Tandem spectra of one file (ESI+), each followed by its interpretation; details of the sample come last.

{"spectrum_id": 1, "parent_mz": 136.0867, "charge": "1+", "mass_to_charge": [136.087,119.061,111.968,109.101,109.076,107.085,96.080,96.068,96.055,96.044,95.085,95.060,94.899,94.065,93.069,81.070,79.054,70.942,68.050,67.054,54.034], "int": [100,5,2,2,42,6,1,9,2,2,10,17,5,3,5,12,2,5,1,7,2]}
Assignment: Fragments: 109.076 C6H9N2+, 95.060 C5H7N2+, 81.070 C6H9+. Composition C7H10N3+; not identified further. Confidence 1.00. Elutes at 8.1 min.

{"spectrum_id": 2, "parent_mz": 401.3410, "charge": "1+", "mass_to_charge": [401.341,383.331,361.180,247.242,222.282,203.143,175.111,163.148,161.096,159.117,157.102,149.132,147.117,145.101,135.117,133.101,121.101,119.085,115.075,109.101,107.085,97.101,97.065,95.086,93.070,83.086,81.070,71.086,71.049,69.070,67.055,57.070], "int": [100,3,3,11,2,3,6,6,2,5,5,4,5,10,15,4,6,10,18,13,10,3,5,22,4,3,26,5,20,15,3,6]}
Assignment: Fragments: 95.086 C7H11+, 81.070 C6H9+, 71.049 C4H7O+. Composition C27H45O2+; not identified further. Confidence 1.00. Elutes at 8.1 min.

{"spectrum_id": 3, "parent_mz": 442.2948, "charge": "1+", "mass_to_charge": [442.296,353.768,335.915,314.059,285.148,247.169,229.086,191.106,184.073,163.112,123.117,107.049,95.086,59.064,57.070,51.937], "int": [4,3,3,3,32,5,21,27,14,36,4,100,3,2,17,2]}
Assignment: Assigned ions: 285.148 C18H21O3+, 229.086 C14H13O3+, 191.106 C12H15O2+, 163.112 C11H15O+, 107.049 C7H7O+, 57.070 C4H9+. C27H40NO4+; most likely C27H36O4 as [M+NH4]+. No structure assigned. Likely class: Benzene and substituted derivatives. Confidence 0.95. Elutes at 8.2 min.

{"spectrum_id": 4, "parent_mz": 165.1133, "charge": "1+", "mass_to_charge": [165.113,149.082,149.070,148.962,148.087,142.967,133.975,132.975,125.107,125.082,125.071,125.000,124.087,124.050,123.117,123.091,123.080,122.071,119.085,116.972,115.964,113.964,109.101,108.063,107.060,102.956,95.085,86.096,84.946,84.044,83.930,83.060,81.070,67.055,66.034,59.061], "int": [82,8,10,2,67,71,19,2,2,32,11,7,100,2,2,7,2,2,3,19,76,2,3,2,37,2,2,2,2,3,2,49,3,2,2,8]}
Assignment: Fragment formulas: 148.087 C8H10N3+, 124.087 C6H10N3+, 107.060 C6H7N2+, 83.060 C4H7N2+. Composition C8H13N4+; not identified further. Confidence 1.00. Elutes at 8.2 min.

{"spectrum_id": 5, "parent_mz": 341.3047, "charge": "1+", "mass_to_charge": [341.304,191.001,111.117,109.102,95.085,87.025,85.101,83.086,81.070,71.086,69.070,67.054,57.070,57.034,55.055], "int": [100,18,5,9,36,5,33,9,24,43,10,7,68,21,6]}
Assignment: Main product ions: 71.086 C5H11+, 57.070 C4H9+. Composition C21H41O3+; not identified further. Likely class: Glycerolipids. Confidence 1.00. Elutes at 8.3 min.

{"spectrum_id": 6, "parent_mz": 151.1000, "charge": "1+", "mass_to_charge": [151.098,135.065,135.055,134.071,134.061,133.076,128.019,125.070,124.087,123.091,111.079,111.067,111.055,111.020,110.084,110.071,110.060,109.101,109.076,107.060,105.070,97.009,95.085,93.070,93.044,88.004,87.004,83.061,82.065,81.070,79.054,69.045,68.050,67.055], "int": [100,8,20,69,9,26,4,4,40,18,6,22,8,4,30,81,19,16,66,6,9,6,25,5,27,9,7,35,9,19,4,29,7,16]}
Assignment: Composition C7H11N4+; not identified further. Confidence 0.92. Elutes at 8.3 min.

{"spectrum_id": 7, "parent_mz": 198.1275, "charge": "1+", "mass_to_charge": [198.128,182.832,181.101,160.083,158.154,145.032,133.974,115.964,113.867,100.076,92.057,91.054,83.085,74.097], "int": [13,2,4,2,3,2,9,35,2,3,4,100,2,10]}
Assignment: Composition C14H16N+; not identified further. Likely class: Benzene and substituted derivatives. Confidence 0.97. Elutes at 8.4 min.

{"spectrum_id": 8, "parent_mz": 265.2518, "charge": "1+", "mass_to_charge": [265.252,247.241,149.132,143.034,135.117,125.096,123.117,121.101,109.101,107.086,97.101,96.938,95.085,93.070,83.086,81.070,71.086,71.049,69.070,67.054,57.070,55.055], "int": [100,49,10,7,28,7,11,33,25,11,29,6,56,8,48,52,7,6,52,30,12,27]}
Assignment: Fragments: 95.085 C7H11+, 81.070 C6H9+. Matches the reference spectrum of FA 18:1: C18H34O2, ion [M+H-H2O]+. The chain is known only by its carbons and double bonds. Compound class: fatty acid. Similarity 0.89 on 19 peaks. Elutes at 8.4 min.

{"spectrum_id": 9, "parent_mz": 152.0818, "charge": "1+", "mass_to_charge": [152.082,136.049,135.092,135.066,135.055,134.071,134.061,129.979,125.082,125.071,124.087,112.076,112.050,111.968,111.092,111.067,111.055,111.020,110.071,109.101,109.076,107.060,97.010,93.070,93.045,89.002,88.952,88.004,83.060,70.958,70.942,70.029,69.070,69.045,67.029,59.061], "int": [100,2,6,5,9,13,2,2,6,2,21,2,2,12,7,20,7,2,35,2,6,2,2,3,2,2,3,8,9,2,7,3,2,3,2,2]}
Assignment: Composition C7H10N3O+; not identified further. Confidence 1.00. Elutes at 8.5 min.
Chance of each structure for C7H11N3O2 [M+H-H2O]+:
  3-amino-4-(1H-imidazol-5-yl)butanoic acid, NC(CC(=O)O)Cc1cnc[nH]1 (0.30)
  1-Methyl-L-histidine, Cn1cnc(CC(N)C(=O)O)c1 (0.04)
  none of these (0.66)

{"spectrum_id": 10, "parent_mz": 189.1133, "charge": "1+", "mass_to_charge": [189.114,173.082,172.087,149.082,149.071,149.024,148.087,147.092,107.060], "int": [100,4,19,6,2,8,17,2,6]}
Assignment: Assigned ions: 172.087 C10H10N3+, 148.087 C8H10N3+. Composition C10H13N4+; not identified further. Confidence 0.99. Elutes at 8.6 min.

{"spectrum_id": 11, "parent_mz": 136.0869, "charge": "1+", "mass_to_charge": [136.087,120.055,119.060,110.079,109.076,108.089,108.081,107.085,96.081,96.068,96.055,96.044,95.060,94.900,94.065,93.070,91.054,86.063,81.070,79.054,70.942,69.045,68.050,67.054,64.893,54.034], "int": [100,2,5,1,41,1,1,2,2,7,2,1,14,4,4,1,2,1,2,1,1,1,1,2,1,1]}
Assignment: Fragment formulas: 119.060 C7H7N2+, 109.076 C6H9N2+, 95.060 C5H7N2+, 94.065 C6H8N+. Composition C7H10N3+; not identified further. Confidence 1.00. Elutes at 8.6 min.

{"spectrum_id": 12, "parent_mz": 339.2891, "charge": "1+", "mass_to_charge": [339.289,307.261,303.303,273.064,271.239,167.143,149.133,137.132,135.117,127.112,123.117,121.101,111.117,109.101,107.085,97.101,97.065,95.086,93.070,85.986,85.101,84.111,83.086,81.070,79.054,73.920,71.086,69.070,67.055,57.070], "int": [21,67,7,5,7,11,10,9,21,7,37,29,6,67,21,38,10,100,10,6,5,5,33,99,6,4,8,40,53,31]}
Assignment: Assigned ions: 109.101 C8H13+, 97.101 C7H13+, 95.086 C7H11+, 81.070 C6H9+, 69.070 C5H9+, 67.055 C5H7+. C21H39O3+; most likely C21H40O4 as [M+H-H2O]+. No structure assigned. Likely class: Glycerolipids. Confidence 0.94. Elutes at 8.6 min.

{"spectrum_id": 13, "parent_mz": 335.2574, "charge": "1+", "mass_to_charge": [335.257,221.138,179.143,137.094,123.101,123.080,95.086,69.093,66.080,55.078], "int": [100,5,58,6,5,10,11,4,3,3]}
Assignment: Main product ions: 179.143 C12H19O+, 95.086 C7H11+. Composition C21H35O3+; not identified further. Confidence 0.95. Elutes at 8.7 min.

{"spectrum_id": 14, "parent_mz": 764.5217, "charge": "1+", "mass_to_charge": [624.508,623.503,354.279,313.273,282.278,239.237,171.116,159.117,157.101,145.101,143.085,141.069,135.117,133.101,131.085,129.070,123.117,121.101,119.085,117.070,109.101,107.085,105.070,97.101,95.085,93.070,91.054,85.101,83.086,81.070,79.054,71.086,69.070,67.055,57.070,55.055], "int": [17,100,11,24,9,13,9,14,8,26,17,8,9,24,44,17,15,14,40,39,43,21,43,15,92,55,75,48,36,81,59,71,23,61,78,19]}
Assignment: Fragment formulas: 95.085 C7H11+, 81.070 C6H9+, 57.070 C4H9+. Level 3: PE 38:6 | C43H74NO8P | [M+H]+. Sum composition; the individual chains are not resolved. Elutes at 8.9 min.

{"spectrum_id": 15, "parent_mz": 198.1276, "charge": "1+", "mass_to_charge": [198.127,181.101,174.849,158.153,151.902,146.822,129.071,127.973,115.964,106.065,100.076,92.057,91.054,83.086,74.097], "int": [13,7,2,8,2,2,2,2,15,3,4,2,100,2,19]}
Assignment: Peaks explained: 181.101 C14H13+, 91.054 C7H7+. Composition C14H16N+; not identified further. Likely class: Benzene and substituted derivatives. Confidence 1.00. Elutes at 8.9 min.

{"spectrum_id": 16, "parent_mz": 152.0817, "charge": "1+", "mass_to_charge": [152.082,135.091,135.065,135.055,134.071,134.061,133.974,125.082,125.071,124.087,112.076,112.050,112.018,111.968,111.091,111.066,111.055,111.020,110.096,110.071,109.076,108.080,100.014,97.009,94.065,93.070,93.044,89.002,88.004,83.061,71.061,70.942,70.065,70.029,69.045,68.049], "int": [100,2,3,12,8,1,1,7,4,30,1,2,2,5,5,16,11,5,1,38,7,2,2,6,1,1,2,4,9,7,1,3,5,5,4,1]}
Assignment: Fragments: 135.055 C7H7N2O+, 134.071 C7H8N3+, 124.087 C6H10N3+, 111.055 C5H7N2O+, 110.071 C5H8N3+, 109.076 C6H9N2+. Composition C7H10N3O+; not identified further. Confidence 1.00. Elutes at 9.0 min.
Chance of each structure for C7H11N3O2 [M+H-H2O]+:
  3-amino-4-(1H-imidazol-5-yl)butanoic acid, NC(CC(=O)O)Cc1cnc[nH]1 (0.30)
  1-Methyl-L-histidine, Cn1cnc(CC(N)C(=O)O)c1 (0.04)
  none of these (0.66)

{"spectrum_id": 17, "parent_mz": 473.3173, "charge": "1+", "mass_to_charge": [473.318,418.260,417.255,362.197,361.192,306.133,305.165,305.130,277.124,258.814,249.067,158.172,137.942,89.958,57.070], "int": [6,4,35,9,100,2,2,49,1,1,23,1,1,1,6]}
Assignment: Assigned ions: 417.255 C25H38O3P+, 361.192 C21H30O3P+, 305.130 C17H22O3P+. C29H46O3P+; most likely C29H45O3P as [M+H]+. No structure assigned. Likely class: Benzene and substituted derivatives. Confidence 0.94. Elutes at 9.1 min.
Chance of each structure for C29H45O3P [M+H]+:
  CC(C)(C)c1ccc(OP(C)(=O)Oc2ccc(C(C)(C)C)cc2C(C)(C)C)c(C(C)(C)C)c1 (0.25)
  bis(2,4-ditert-butylphenyl) methyl phosphite, COP(Oc1ccc(C(C)(C)C)cc1C(C)(C)C)Oc1ccc(C(C)(C)C)cc1C(C)(C)C (0.14)
  Cc1cc(C(C)(C)C)c(OP(O)Oc2ccc(C(C)(C)C)cc2C(C)(C)C)c(C(C)(C)C)c1 (0.11)
  none of these (0.50)

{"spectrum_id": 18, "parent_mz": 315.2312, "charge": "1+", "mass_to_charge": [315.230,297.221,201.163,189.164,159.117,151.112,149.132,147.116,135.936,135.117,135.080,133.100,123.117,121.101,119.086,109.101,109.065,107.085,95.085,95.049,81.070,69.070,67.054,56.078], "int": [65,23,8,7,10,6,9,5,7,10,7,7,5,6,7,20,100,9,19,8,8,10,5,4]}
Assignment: Assigned ions: 297.221 C21H29O+, 109.101 C8H13+, 109.065 C7H9O+, 95.085 C7H11+. Composition C21H31O2+; not identified further. Confidence 1.00. Elutes at 9.1 min.

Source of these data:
Species: Mus musculus
Instrument: Q Exactive
Preparation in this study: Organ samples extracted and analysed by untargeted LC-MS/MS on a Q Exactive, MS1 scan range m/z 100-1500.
This injection: sex: female; material: heart
Dataset: ABX 3D Mouse Plates 22-28
MassIVE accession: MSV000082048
